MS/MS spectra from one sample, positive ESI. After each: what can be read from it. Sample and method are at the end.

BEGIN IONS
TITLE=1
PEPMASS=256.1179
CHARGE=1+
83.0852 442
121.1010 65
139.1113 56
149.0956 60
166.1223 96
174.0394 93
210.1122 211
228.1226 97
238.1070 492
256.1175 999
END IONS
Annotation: C12H18NO5+; most likely C12H17NO5 as [M+H]+. No structure assigned. Retention time: 329 s.
Peak assignments: 83.0852 C6H11+ (C6H7NO5 lost); 121.1010 C9H13+ (C3H5NO5 lost); 139.1113 C9H15O+ (C3H3NO4 lost); 149.0956 C10H13O+ (C2H5NO4 lost); 166.1223 C10H16NO+ (C2H2O4 lost); 174.0394 C6H8NO5+ (C6H10 lost); 210.1122 C11H16NO3+ (CH2O2 lost); 228.1226 C11H18NO4+ (CO lost); 238.1070 C12H16NO4+ (H2O lost); 256.1175 C12H18NO5+ precursor
Structure candidates for C12H17NO5 [M+H]+, most likely first: 10% Rubrobramide, CC(C)CC12NC(=O)C3(O)C(=O)CC(C)(OC13)O2; 90% other

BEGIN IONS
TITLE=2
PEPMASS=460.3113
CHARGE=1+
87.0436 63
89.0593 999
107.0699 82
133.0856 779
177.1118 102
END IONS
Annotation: C20H46NO10+; most likely C20H42O10 as [M+NH4]+. No structure assigned. Likely class: Organooxygen compounds. Retention time: 332 s.
Peak assignments: 87.0436 C4H7O2+; 89.0593 C4H9O2+; 107.0699 C4H11O3+; 133.0856 C6H13O3+; 177.1118 C8H17O4+
Structure candidates for C20H42O10 [M+NH4]+, most likely first: 48% OCCOCCOCCOCCOCCCCOCCOCCOCCOCCO; 8% PEG-10EO, CCOCCOCCOCCOCCOCCOCCOCCOCCOCCO; 44% other

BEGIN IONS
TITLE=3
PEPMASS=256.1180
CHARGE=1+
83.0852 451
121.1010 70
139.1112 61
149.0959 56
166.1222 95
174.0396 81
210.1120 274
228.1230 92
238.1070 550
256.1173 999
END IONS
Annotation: C12H18NO5+; most likely C12H17NO5 as [M+H]+. No structure assigned. Retention time: 338 s.
Peak assignments: 83.0852 C6H11+ (C6H7NO5 lost); 121.1010 C9H13+ (C3H5NO5 lost); 139.1112 C9H15O+ (C3H3NO4 lost); 149.0959 C10H13O+ (C2H5NO4 lost); 166.1222 C10H16NO+ (C2H2O4 lost); 174.0396 C6H8NO5+ (C6H10 lost); 210.1120 C11H16NO3+ (CH2O2 lost); 228.1230 C11H18NO4+ (CO lost); 238.1070 C12H16NO4+ (H2O lost); 256.1173 C12H18NO5+ precursor
Structure candidates for C12H17NO5 [M+H]+, most likely first: 10% Rubrobramide, CC(C)CC12NC(=O)C3(O)C(=O)CC(C)(OC13)O2; 90% other

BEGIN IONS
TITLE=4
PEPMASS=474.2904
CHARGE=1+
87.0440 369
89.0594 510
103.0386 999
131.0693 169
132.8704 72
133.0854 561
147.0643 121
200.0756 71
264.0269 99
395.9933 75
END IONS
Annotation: C20H44NO11+; most likely C20H40O11 as [M+NH4]+. No structure assigned. Retention time: 343 s.
Peak assignments: 87.0440 C4H7O2+; 89.0594 C4H9O2+; 103.0386 C4H7O3+; 131.0693 C6H11O3+; 133.0854 C6H13O3+; 147.0643 C6H11O4+; 200.0756 C5H14NO7+
Structure candidates for C20H40O11 [M+NH4]+, most likely first: 13% CCOC(=O)COCCOCCOCCOCCOCCOCCOCCOCCO (in silico); 6% COC(=O)CCOCCOCCOCCOCCOCCOCCOCCOCCO; 81% other

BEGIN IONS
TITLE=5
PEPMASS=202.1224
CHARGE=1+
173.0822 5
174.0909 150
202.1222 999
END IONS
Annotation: The ion is C13H16NO+. Likely class: Quinolines and derivatives. Retention time: 344 s.
Peak assignments: 174.0909 C11H12NO+ (C2H4 lost); 202.1222 C13H16NO+ precursor
Structure candidates for C13H15NO [M+H]+, most likely first: 26% 6-ethoxy-2,4-dimethylquinoline, CCOc1ccc2nc(C)cc(C)c2c1; 74% other

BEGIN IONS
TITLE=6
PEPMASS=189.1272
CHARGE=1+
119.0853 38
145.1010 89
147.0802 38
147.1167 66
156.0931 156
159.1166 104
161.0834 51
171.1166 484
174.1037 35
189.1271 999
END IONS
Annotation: The ion is C13H17O+. Retention time: 349 s.
Peak assignments: 119.0853 C9H11+ (C4H6O lost); 145.1010 C11H13+ (C2H4O lost); 147.0802 C10H11O+ (C3H6 lost); 147.1167 C11H15+ (C2H2O lost); 156.0931 C12H12+•; 159.1166 C12H15+ (CH2O lost); 171.1166 C13H15+ (H2O lost); 189.1271 C13H17O+ precursor

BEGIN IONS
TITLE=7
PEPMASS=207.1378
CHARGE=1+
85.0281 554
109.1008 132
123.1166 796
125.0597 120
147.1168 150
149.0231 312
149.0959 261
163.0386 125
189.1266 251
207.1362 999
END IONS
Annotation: The ion is C13H19O2+. Retention time: 351 s.
Peak assignments: 85.0281 C4H5O2+ (C9H14 lost); 109.1008 C8H13+ (C5H6O2 lost); 123.1166 C9H15+ (C4H4O2 lost); 125.0597 C7H9O2+ (C6H10 lost); 147.1168 C11H15+ (C2H4O2 lost); 149.0959 C10H13O+ (C3H6O lost); 189.1266 C13H17O+ (H2O lost); 207.1362 C13H19O2+ precursor

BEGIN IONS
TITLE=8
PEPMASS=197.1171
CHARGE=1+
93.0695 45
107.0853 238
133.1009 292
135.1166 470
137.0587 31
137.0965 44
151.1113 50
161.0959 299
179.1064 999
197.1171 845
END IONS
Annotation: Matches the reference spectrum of Loliolide. Formula C11H16O3, ion [M+H]+, structure CC1(C)CC(O)CC2(C)OC(=O)C=C12. Retention time: 359 s.
Peak assignments: 93.0695 C7H9+ (C4H8O3 lost); 107.0853 C8H11+ (C3H6O3 lost); 133.1009 C10H13+ (CH2O2 + H2O lost); 135.1166 C10H15+ (CH2O3 lost); 137.0587 C8H9O2+ (C3H8O lost); 137.0965 C9H13O+ (C2H4O2 lost); 151.1113 C10H15O+ (CH2O2 lost); 161.0959 C11H13O+ (2 H2O lost); 179.1064 C11H15O2+ (H2O lost); 197.1171 C11H17O3+ precursor

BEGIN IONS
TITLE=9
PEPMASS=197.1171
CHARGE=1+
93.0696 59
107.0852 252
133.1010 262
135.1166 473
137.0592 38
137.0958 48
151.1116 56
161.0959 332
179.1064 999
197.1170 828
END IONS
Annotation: [M+H]+ of Loliolide (C11H16O3); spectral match. CC1(C)CC(O)CC2(C)OC(=O)C=C12. Retention time: 364 s.
Peak assignments: 93.0696 C7H9+ (C4H8O3 lost); 107.0852 C8H11+ (C3H6O3 lost); 133.1010 C10H13+ (CH2O2 + H2O lost); 135.1166 C10H15+ (CH2O3 lost); 137.0592 C8H9O2+ (C3H8O lost); 137.0958 C9H13O+ (C2H4O2 lost); 151.1116 C10H15O+ (CH2O2 lost); 161.0959 C11H13O+ (2 H2O lost); 179.1064 C11H15O2+ (H2O lost); 197.1170 C11H17O3+ precursor

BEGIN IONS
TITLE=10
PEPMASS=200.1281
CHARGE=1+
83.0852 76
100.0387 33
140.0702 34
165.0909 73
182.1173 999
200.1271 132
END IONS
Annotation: The ion is C10H18NO3+. Retention time: 365 s.
Peak assignments: 83.0852 C6H11+ (C4H7NO3 lost); 165.0909 C10H13O2+ (H2O + NH3 lost); 182.1173 C10H16NO2+ (H2O lost); 200.1271 C10H18NO3+ precursor

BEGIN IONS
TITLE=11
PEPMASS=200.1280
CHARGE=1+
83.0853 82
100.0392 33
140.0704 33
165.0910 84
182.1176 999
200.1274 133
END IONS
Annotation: The ion is C10H18NO3+. Retention time: 366 s.
Peak assignments: 83.0853 C6H11+ (C4H7NO3 lost); 165.0910 C10H13O2+ (H2O + NH3 lost); 182.1176 C10H16NO2+ (H2O lost); 200.1274 C10H18NO3+ precursor

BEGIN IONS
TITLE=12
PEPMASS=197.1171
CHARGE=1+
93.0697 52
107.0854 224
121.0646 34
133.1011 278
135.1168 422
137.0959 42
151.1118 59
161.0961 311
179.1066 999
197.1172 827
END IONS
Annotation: Putatively Loliolide (C11H16O3, [M+H]+): CC1(C)CC(O)CC2(C)OC(=O)C=C12. Retention time: 371 s.
Peak assignments: 93.0697 C7H9+ (C4H8O3 lost); 107.0854 C8H11+ (C3H6O3 lost); 121.0646 C8H9O+ (C3H8O2 lost); 133.1011 C10H13+ (CH2O2 + H2O lost); 135.1168 C10H15+ (CH2O3 lost); 137.0959 C9H13O+ (C2H4O2 lost); 151.1118 C10H15O+ (CH2O2 lost); 161.0961 C11H13O+ (2 H2O lost); 179.1066 C11H15O2+ (H2O lost); 197.1172 C11H17O3+ precursor

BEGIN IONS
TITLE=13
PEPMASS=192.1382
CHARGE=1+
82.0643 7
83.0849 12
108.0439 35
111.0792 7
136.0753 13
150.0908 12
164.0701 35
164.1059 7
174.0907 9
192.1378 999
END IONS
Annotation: The ion is C12H18NO+. Retention time: 372 s.
Peak assignments: 82.0643 C5H8N+ (C7H10O lost); 83.0849 C6H11+ (C6H7NO lost); 108.0439 C6H6NO+ (C6H12 lost); 136.0753 C8H10NO+ (C4H8 lost); 150.0908 C9H12NO+ (C3H6 lost); 164.1059 C10H14NO+ (C2H4 lost); 192.1378 C12H18NO+ precursor

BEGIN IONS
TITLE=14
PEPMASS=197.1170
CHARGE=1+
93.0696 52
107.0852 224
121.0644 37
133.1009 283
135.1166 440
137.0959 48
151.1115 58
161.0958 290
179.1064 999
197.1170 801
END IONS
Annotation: [M+H]+, C11H16O3, CC1(C)CC(O)CC2(C)OC(=O)C=C12, Loliolide [level 2]. (Organoheterocyclic compounds > Benzofurans). Retention time: 372 s.
Peak assignments: 93.0696 C7H9+ (C4H8O3 lost); 107.0852 C8H11+ (C3H6O3 lost); 121.0644 C8H9O+ (C3H8O2 lost); 133.1009 C10H13+ (CH2O2 + H2O lost); 135.1166 C10H15+ (CH2O3 lost); 137.0959 C9H13O+ (C2H4O2 lost); 151.1115 C10H15O+ (CH2O2 lost); 161.0958 C11H13O+ (2 H2O lost); 179.1064 C11H15O2+ (H2O lost); 197.1170 C11H17O3+ precursor

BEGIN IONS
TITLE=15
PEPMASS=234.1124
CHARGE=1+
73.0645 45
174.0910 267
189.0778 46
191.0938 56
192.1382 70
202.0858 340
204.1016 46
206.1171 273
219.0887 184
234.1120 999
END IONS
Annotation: The ion is C13H16NO3+. Retention time: 383 s.
Peak assignments: 73.0645 C4H9O+ (C9H7NO2 lost); 174.0910 C11H12NO+ (C2H4O2 lost); 189.0778 C11H11NO2+•; 191.0938 C11H13NO2+•; 202.0858 C12H12NO2+ (CH4O lost); 204.1016 C12H14NO2+ (CH2O lost); 206.1171 C12H16NO2+ (CO lost); 219.0887 C12H13NO3+•; 234.1120 C13H16NO3+ precursor

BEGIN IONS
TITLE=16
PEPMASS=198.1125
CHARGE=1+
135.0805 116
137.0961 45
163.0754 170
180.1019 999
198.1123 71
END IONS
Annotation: C10H16NO3+; most likely C10H15NO3 as [M+H]+. No structure assigned. Retention time: 391 s.
Peak assignments: 135.0805 C9H11O+ (CH5NO2 lost); 137.0961 C9H13O+ (CH3NO2 lost); 163.0754 C10H11O2+ (H2O + NH3 lost); 180.1019 C10H14NO2+ (H2O lost); 198.1123 C10H16NO3+ precursor

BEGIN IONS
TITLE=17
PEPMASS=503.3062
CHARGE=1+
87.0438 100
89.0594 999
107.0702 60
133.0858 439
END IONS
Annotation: C22H46O12, seen as [M+H]+. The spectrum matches undecaethylene glycol, OCCOCCOCCOCCOCCOCCOCCOCCOCCOCCOCCO (MSI level 2). (Organooxygen compounds). Retention time: 391 s.
Peak assignments: 87.0438 C4H7O2+; 89.0594 C4H9O2+ from *CCOCCO; 107.0702 C4H11O3+ from *OCCOCCO; 133.0858 C6H13O3+ from *CCOCCOCCO

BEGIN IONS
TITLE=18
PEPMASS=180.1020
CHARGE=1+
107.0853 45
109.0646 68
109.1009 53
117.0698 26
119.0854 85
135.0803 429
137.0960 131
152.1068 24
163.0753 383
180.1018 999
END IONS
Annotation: The ion is C10H14NO2+. Retention time: 391 s.
Peak assignments: 107.0853 C8H11+ (C2H3NO2 lost); 109.0646 C7H9O+ (C3H5NO lost); 109.1009 C8H13+ (C2HNO2 lost); 117.0698 C9H9+ (CH5NO2 lost); 119.0854 C9H11+ (CH3NO2 lost); 135.0803 C9H11O+ (CH3NO lost); 137.0960 C9H13O+ (HNCO lost); 152.1068 C9H14NO+ (CO lost); 163.0753 C10H11O2+ (NH3 lost); 180.1018 C10H14NO2+ precursor

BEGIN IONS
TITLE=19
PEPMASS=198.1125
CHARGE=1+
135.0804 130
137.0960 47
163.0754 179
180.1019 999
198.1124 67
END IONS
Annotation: C10H16NO3+; most likely C10H15NO3 as [M+H]+. No structure assigned. Retention time: 392 s.
Peak assignments: 135.0804 C9H11O+ (CH5NO2 lost); 137.0960 C9H13O+ (CH3NO2 lost); 163.0754 C10H11O2+ (H2O + NH3 lost); 180.1019 C10H14NO2+ (H2O lost); 198.1124 C10H16NO3+ precursor

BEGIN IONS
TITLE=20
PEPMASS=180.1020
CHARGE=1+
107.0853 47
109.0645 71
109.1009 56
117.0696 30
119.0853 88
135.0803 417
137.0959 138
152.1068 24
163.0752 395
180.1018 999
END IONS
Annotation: The ion is C10H14NO2+. Retention time: 393 s.
Peak assignments: 107.0853 C8H11+ (C2H3NO2 lost); 109.0645 C7H9O+ (C3H5NO lost); 109.1009 C8H13+ (C2HNO2 lost); 117.0696 C9H9+ (CH5NO2 lost); 119.0853 C9H11+ (CH3NO2 lost); 135.0803 C9H11O+ (CH3NO lost); 137.0959 C9H13O+ (HNCO lost); 152.1068 C9H14NO+ (CO lost); 163.0752 C10H11O2+ (NH3 lost); 180.1018 C10H14NO2+ precursor

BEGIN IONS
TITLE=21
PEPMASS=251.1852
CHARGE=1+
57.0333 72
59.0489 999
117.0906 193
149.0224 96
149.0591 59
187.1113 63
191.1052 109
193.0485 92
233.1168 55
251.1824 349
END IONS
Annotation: C12H27O5+; most likely C12H26O5 as [M+H]+. No structure assigned. Likely class: Organooxygen compounds. Retention time: 396 s.
Peak assignments: 57.0333 C3H5O+ (C9H22O4 lost); 59.0489 C3H7O+ (C9H20O4 lost); 117.0906 C6H13O2+ (C6H14O3 lost); 251.1824 C12H27O5+ precursor
Structure candidates for C12H26O5 [M+H]+, most likely first: 48% Tetrapropylene glycol, CC(O)COC(C)COC(C)COC(C)CO; 7% CC(O)COCC(C)OC(C)COCC(C)O; 4% CC(O)COC(C)COCC(C)OCC(C)O; 4% 1-[2-[2-(2-hydroxypropoxy)propoxy]propoxy]propan-2-ol, CC(O)COCC(C)OCC(C)OCC(C)O; 37% other

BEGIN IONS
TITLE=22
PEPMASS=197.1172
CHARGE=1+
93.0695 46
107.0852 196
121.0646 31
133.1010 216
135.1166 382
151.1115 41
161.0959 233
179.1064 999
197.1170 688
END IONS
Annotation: [M+H]+, C11H16O3, CC1(C)CC(O)CC2(C)OC(=O)C=C12, Loliolide [level 2]. Retention time: 401 s.
Peak assignments: 93.0695 C7H9+ (C4H8O3 lost); 107.0852 C8H11+ (C3H6O3 lost); 121.0646 C8H9O+ (C3H8O2 lost); 133.1010 C10H13+ (CH2O2 + H2O lost); 135.1166 C10H15+ (CH2O3 lost); 151.1115 C10H15O+ (CH2O2 lost); 161.0959 C11H13O+ (2 H2O lost); 179.1064 C11H15O2+ (H2O lost); 197.1170 C11H17O3+ precursor

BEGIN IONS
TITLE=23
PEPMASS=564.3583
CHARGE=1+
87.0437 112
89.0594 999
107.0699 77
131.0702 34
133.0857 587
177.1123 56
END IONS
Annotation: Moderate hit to dodecaethylene glycol, C(COCCOCCOCCOCCOCCOCCOCCOCCOCCO)OCCOCCO; C24H50O13 as [M+NH4]+. The formula is firmer than the structure. Class: Organic oxygen compounds / Organooxygen compounds. Retention time: 406 s.
Peak assignments: 87.0437 C4H7O2+; 89.0594 C4H9O2+; 131.0702 C6H11O3+; 133.0857 C6H13O3+; 177.1123 C8H17O4+

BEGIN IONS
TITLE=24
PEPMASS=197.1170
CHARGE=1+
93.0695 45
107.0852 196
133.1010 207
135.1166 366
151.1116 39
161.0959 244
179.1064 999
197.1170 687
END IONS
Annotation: [M+H]+, C11H16O3, C1=C2C(C)(C)CC(O)CC2(C)OC1=O, Loliolide [level 2]. Retention time: 409 s.
Peak assignments: 93.0695 C7H9+ (C4H8O3 lost); 107.0852 C8H11+ (C3H6O3 lost); 133.1010 C10H13+ (CH2O2 + H2O lost); 135.1166 C10H15+ (CH2O3 lost); 151.1116 C10H15O+ (CH2O2 lost); 161.0959 C11H13O+ (2 H2O lost); 179.1064 C11H15O2+ (H2O lost); 197.1170 C11H17O3+ precursor

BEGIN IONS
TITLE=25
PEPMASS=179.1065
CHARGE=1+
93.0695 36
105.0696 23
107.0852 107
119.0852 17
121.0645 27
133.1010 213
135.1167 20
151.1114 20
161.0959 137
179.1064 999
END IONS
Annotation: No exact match. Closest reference: Loliolide, CC1(C)CC(O)CC2(C)OC(=O)C=C12 ([M+H]+ 197.1172), shifted by -18.0106 (-H2O). That gives C11H15O2+. Reads as water lost: an anhydro form, or an in-source dehydration ion of the same compound. Treat the relationship as a lead only. Co-elutes with scan 24, which gives this ion as a fragment: possibly formed in the source. Retention time: 409 s.
Peak assignments: 93.0695 C7H9+ (C4H6O2 lost); 105.0696 C8H9+ (C3H6O2 lost); 107.0852 C8H11+ (C3H4O2 lost); 119.0852 C9H11+ (C2H4O2 lost); 121.0645 C8H9O+ (C3H6O lost); 133.1010 C10H13+ (CH2O2 lost); 135.1167 C10H15+ (CO2 lost); 151.1114 C10H15O+ (CO lost); 161.0959 C11H13O+ (H2O lost); 179.1064 C11H15O2+ precursor

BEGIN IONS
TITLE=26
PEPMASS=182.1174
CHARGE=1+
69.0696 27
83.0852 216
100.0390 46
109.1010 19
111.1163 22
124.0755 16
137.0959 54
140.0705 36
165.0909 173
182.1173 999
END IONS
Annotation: The ion is C10H16NO2+. Retention time: 409 s.
Peak assignments: 69.0696 C5H9+ (C5H7NO2 lost); 83.0852 C6H11+ (C4H5NO2 lost); 100.0390 C4H6NO2+ (C6H10 lost); 109.1010 C8H13+ (C2H3NO2 lost); 111.1163 C8H15+ (C2HNO2 lost); 124.0755 C7H10NO+ (C3H6O lost); 137.0959 C9H13O+ (CH3NO lost); 140.0705 C7H10NO2+ (C3H6 lost); 165.0909 C10H13O2+ (NH3 lost); 182.1173 C10H16NO2+ precursor

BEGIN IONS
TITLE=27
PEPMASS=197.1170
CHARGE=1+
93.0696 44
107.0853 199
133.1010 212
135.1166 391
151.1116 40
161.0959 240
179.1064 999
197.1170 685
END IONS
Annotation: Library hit: Loliolide; C11H16O3; [M+H]+; CC1(C)CC(O)CC2(C)OC(=O)C=C12. Retention time: 410 s.
Peak assignments: 93.0696 C7H9+ (C4H8O3 lost); 107.0853 C8H11+ (C3H6O3 lost); 133.1010 C10H13+ (CH2O2 + H2O lost); 135.1166 C10H15+ (CH2O3 lost); 151.1116 C10H15O+ (CH2O2 lost); 161.0959 C11H13O+ (2 H2O lost); 179.1064 C11H15O2+ (H2O lost); 197.1170 C11H17O3+ precursor

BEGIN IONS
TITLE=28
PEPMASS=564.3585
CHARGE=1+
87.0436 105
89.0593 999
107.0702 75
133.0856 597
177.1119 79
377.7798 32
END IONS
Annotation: C24H50O13, seen as [M+NH4]+; assigned to dodecaethylene glycol, OCCOCCOCCOCCOCCOCCOCCOCCOCCOCCOCCOCCO. Likely class: Organooxygen compounds. Retention time: 414 s.
Peak assignments: 87.0436 C4H7O2+; 89.0593 C4H9O2+ from *CCOCCO; 107.0702 C4H11O3+ from *OCCOCCO; 133.0856 C6H13O3+ from *CCOCCOCCO; 177.1119 C8H17O4+ from *CCOCCOCCOCCO
Structure candidates for C24H50O13 [M+NH4]+, most likely first: 95% dodecaethylene glycol, OCCOCCOCCOCCOCCOCCOCCOCCOCCOCCOCCOCCO; 5% other

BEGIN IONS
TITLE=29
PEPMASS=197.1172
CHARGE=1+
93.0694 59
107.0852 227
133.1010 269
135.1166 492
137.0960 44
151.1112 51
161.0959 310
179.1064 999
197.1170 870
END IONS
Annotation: C11H16O3, seen as [M+H]+. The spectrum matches Loliolide, CC1(C)CC(O)CC2(C)OC(=O)C=C12 (MSI level 2). Retention time: 418 s.
Peak assignments: 93.0694 C7H9+ (C4H8O3 lost); 107.0852 C8H11+ (C3H6O3 lost); 133.1010 C10H13+ (CH2O2 + H2O lost); 135.1166 C10H15+ (CH2O3 lost); 137.0960 C9H13O+ (C2H4O2 lost); 151.1112 C10H15O+ (CH2O2 lost); 161.0959 C11H13O+ (2 H2O lost); 179.1064 C11H15O2+ (H2O lost); 197.1170 C11H17O3+ precursor

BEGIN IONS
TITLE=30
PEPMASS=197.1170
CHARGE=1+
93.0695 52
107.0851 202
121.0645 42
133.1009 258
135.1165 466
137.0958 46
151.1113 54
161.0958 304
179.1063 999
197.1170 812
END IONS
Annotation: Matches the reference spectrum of Loliolide. Formula C11H16O3, ion [M+H]+, structure CC1(C)CC(O)CC2(C)OC(=O)C=C12. Retention time: 419 s.
Peak assignments: 93.0695 C7H9+ (C4H8O3 lost); 107.0851 C8H11+ (C3H6O3 lost); 121.0645 C8H9O+ (C3H8O2 lost); 133.1009 C10H13+ (CH2O2 + H2O lost); 135.1165 C10H15+ (CH2O3 lost); 137.0958 C9H13O+ (C2H4O2 lost); 151.1113 C10H15O+ (CH2O2 lost); 161.0958 C11H13O+ (2 H2O lost); 179.1063 C11H15O2+ (H2O lost); 197.1170 C11H17O3+ precursor

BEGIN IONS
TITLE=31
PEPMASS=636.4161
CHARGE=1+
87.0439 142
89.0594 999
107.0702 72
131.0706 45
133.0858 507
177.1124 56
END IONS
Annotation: C28H62NO14+; most likely C28H58O14 as [M+NH4]+. No structure assigned. Likely class: Organooxygen compounds. Retention time: 425 s.
Peak assignments: 87.0439 C4H7O2+; 89.0594 C4H9O2+; 107.0702 C4H11O3+; 131.0706 C6H11O3+; 133.0858 C6H13O3+; 177.1124 C8H17O4+
Structure candidates for C28H58O14 [M+NH4]+, most likely first: 19% CCOCCOCCOCCOCCOCCOCCOCCOCCOCCOCCOCCOCCOCCO; 13% OCCOCCOCCOCCOCCOCCOCCCCOCCOCCOCCOCCOCCOCCO (in silico); 68% other

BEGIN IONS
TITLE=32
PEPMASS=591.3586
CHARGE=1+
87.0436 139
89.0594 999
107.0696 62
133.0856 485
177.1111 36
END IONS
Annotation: C26H54O14, seen as [M+H]+; assigned to HO-PEG13-OH, OCCOCCOCCOCCOCCOCCOCCOCCOCCOCCOCCOCCOCCO. Likely class: Organooxygen compounds. Retention time: 427 s.
Peak assignments: 87.0436 C4H7O2+; 89.0594 C4H9O2+ from *CCOCCO; 107.0696 C4H11O3+ from *OCCOCCO; 133.0856 C6H13O3+ from *CCOCCOCCO
Structure candidates for C26H54O14 [M+H]+, most likely first: 96% HO-PEG13-OH, OCCOCCOCCOCCOCCOCCOCCOCCOCCOCCOCCOCCOCCO; 4% other

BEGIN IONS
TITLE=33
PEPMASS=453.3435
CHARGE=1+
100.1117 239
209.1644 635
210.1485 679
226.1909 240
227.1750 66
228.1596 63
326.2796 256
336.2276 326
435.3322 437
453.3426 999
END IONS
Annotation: The ion is C24H45N4O4+. Likely class: Lactams. Retention time: 427 s.
Peak assignments: 100.1117 C6H14N+; 209.1644 C12H21N2O+; 210.1485 C12H20NO2+; 226.1909 C12H24N3O+; 227.1750 C12H23N2O2+; 228.1596 C12H22NO3+; 326.2796 C18H36N3O2+ (C6H9NO2 lost); 336.2276 C18H30N3O3+ (C6H15NO lost); 435.3322 C24H43N4O3+ (H2O lost); 453.3426 C24H45N4O4+ precursor

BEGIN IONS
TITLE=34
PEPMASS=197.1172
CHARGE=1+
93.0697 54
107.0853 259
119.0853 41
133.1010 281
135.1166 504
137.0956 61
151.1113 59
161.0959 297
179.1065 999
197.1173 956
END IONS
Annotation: [M+H]+ of Loliolide (C11H16O3); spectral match. CC1(C)CC(O)CC2(C)OC(=O)C=C12. Class: Organoheterocyclic compounds > Benzofurans. Retention time: 427 s.
Peak assignments: 93.0697 C7H9+ (C4H8O3 lost); 107.0853 C8H11+ (C3H6O3 lost); 119.0853 C9H11+ (C2H6O3 lost); 133.1010 C10H13+ (CH2O2 + H2O lost); 135.1166 C10H15+ (CH2O3 lost); 137.0956 C9H13O+ (C2H4O2 lost); 151.1113 C10H15O+ (CH2O2 lost); 161.0959 C11H13O+ (2 H2O lost); 179.1065 C11H15O2+ (H2O lost); 197.1173 C11H17O3+ precursor

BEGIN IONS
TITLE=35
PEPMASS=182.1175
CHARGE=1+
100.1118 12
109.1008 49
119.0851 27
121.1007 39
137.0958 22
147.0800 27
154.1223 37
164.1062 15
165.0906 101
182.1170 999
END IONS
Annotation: The ion is C10H16NO2+. Retention time: 431 s.
Peak assignments: 100.1118 C6H14N+ (C4H2O2 lost); 109.1008 C8H13+ (C2H3NO2 lost); 119.0851 C9H11+ (CH5NO2 lost); 121.1007 C9H13+ (CH3NO2 lost); 137.0958 C9H13O+ (CH3NO lost); 147.0800 C10H11O+ (H2O + NH3 lost); 154.1223 C9H16NO+ (CO lost); 164.1062 C10H14NO+ (H2O lost); 165.0906 C10H13O2+ (NH3 lost); 182.1170 C10H16NO2+ precursor

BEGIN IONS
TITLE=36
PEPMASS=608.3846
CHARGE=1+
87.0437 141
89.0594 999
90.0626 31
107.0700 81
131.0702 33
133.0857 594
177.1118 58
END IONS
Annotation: Level 3: C26H54O14 | [M+NH4]+ | HO-PEG13-OH or isomer | OCCOCCOCCOCCOCCOCCOCCOCCOCCOCCOCCOCCOCCO. Retention time: 432 s.
Peak assignments: 87.0437 C4H7O2+; 89.0594 C4H9O2+; 133.0857 C6H13O3+; 177.1118 C8H17O4+

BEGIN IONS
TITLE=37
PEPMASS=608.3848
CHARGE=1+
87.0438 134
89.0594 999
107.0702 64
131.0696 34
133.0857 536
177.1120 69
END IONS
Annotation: C26H54O14, seen as [M+NH4]+; assigned to HO-PEG13-OH, OCCOCCOCCOCCOCCOCCOCCOCCOCCOCCOCCOCCOCCO. Likely class: Organooxygen compounds. Retention time: 433 s.
Peak assignments: 87.0438 C4H7O2+; 89.0594 C4H9O2+ from *CCOCCO; 107.0702 C4H11O3+ from *OCCOCCO; 133.0857 C6H13O3+ from *CCOCCOCCO; 177.1120 C8H17O4+ from *CCOCCOCCOCCO
Structure candidates for C26H54O14 [M+NH4]+, most likely first: 95% HO-PEG13-OH, OCCOCCOCCOCCOCCOCCOCCOCCOCCOCCOCCOCCOCCO; 5% other

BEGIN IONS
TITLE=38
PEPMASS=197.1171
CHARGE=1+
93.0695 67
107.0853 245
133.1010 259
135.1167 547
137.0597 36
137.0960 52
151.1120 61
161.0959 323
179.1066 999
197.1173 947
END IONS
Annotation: Loliolide, C11H16O3, [M+H]+, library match (level 2). SMILES CC1(C)CC(O)CC2(C)OC(=O)C=C12. Retention time: 435 s.
Peak assignments: 93.0695 C7H9+ (C4H8O3 lost); 107.0853 C8H11+ (C3H6O3 lost); 133.1010 C10H13+ (CH2O2 + H2O lost); 135.1167 C10H15+ (CH2O3 lost); 137.0597 C8H9O2+ (C3H8O lost); 137.0960 C9H13O+ (C2H4O2 lost); 151.1120 C10H15O+ (CH2O2 lost); 161.0959 C11H13O+ (2 H2O lost); 179.1066 C11H15O2+ (H2O lost); 197.1173 C11H17O3+ precursor

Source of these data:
Source given for the study: environmental samples
MS platform: Q Exactive
Preparation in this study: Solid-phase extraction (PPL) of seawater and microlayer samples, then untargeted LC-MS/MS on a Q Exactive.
Sample metadata: extract: solid-phase extraction (PPL); setting: seaspray mesocosm; material: filter
Project: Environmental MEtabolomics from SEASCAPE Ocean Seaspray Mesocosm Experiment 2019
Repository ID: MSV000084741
